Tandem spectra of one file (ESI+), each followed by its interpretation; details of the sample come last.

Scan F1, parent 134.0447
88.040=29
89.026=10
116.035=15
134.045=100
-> C4H8NO4+; most likely C4H7NO4 as [M+H]+. No structure assigned. RT 0.4 min.
Peak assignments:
88.040 = C3H6NO2+ loss of CH2O2
116.035 = C4H6NO3+ loss of H2O
134.045 = C4H8NO4+ precursor
Possible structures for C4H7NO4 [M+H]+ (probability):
Aspartic acid, NC(CC(=O)O)C(=O)O 0.41
3-amino-4-hydroxy-2-oxobutanoic acid, NC(CO)C(=O)C(=O)O 0.07
something else 0.52

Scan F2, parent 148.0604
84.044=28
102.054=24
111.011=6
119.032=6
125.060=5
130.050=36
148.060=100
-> C5H9NO4, seen as [M+H]+; assigned to glutamic acid, NC(CCC(=O)O)C(=O)O. Class: Carboxylic acids and derivatives. RT 0.5 min.
Peak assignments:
84.044 = C4H6NO+ loss of CH2O2 + H2O
102.054 = C4H8NO2+ loss of CH2O2
130.050 = C5H8NO3+ loss of H2O
148.060 = C5H10NO4+ precursor
Possible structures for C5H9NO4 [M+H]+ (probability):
glutamic acid, NC(CCC(=O)O)C(=O)O 0.90
something else 0.10

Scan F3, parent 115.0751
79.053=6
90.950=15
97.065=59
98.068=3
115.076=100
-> C6H11O2+; most likely C6H10O2 as [M+H]+. No structure assigned. RT 1.1 min.
Peak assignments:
79.053 = C6H7+ loss of 2 H2O
97.065 = C6H9O+ loss of H2O
115.076 = C6H11O2+ precursor
Possible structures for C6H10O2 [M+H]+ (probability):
Hexane-2,5-dione, CC(=O)CCC(C)=O 0.18
5-Hexanolide, CC1CCCC(=O)O1 0.04
Gamma-Caprolactone, CCC1CCC(=O)O1 0.03
something else 0.75

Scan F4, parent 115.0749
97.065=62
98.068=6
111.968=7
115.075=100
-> C6H11O2+; most likely C6H10O2 as [M+H]+. No structure assigned. RT 1.1 min.
Peak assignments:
97.065 = C6H9O+ loss of H2O
115.075 = C6H11O2+ precursor
Possible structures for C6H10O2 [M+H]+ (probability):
Gamma-Caprolactone, CCC1CCC(=O)O1 0.30
something else 0.70

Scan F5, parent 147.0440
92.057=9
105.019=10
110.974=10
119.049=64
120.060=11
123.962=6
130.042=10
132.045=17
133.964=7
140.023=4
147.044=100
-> Ion formula C9H7O2+; adduct and structure open. RT 1.7 min.
Peak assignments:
119.049 = C8H7O+ loss of CO
147.044 = C9H7O2+ precursor

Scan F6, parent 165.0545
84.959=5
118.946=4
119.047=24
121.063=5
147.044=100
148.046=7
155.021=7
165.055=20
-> Ion formula C9H9O3+; adduct and structure open. Class: Cinnamic acids and derivatives. RT 1.5 min.
Peak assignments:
147.044 = C9H7O2+ loss of H2O
165.055 = C9H9O3+ precursor

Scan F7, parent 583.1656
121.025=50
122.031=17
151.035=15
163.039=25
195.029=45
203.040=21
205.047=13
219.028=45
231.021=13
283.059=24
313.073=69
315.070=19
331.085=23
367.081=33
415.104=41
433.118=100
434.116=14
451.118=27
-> C26H31O15+; most likely C26H30O15 as [M+H]+. No structure assigned. RT 1.7 min.
Peak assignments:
163.039 = C9H7O3+
195.029 = C9H7O5+
203.040 = C4H11O9+
219.028 = C11H7O5+
283.059 = C16H11O5+
313.073 = C10H17O11+
315.070 = C13H15O9+
331.085 = C10H19O12+
433.118 = C14H25O15+

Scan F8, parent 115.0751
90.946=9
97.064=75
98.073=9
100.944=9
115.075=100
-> C6H11O2+; most likely C6H10O2 as [M+H]+. No structure assigned. RT 1.1 min.
Peak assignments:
97.064 = C6H9O+ loss of H2O
115.075 = C6H11O2+ precursor
Possible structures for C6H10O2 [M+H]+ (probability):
Hexane-2,5-dione, CC(=O)CCC(C)=O 0.18
5-Hexanolide, CC1CCCC(=O)O1 0.04
Gamma-Caprolactone, CCC1CCC(=O)O1 0.03
something else 0.75

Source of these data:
Organism or sample type: Citrus medica
MS platform: maXis 4G
Preparation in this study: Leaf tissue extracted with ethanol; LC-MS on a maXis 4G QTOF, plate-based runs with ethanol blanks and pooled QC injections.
This injection: extract: ethanol; strain: Citron; material: leaf
Data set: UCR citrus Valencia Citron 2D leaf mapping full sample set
